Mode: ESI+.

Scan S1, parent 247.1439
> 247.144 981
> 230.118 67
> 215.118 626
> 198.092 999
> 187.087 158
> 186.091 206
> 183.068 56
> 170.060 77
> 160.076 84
Ion formula C14H19N2O2+; adduct and structure open. Estimated probability 0.99. It comes off at 386 s.
Assigned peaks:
247.144: C14H19N2O2+ precursor
230.118: C14H16NO2+ loss of NH3
215.118: C13H15N2O+ loss of CH4O
198.092: C13H12NO+ loss of CH7NO
187.087: C11H11N2O+ loss of C3H8O
186.091: C12H12NO+ loss of C2H7NO
170.060: C11H8NO+ loss of C3H11NO
160.076: C10H10NO+ loss of C4H9NO

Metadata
Organism or sample type: Caenorhabditis elegans
MS platform: Q Exactive HF
Run details: material: worm body (endo-metabolome); strain: N2 (wild type); genotype: wild type; method: positive mode, MS2 top10
Dataset: Serotonin biosynthesis and metabolism in C. elegans
Repository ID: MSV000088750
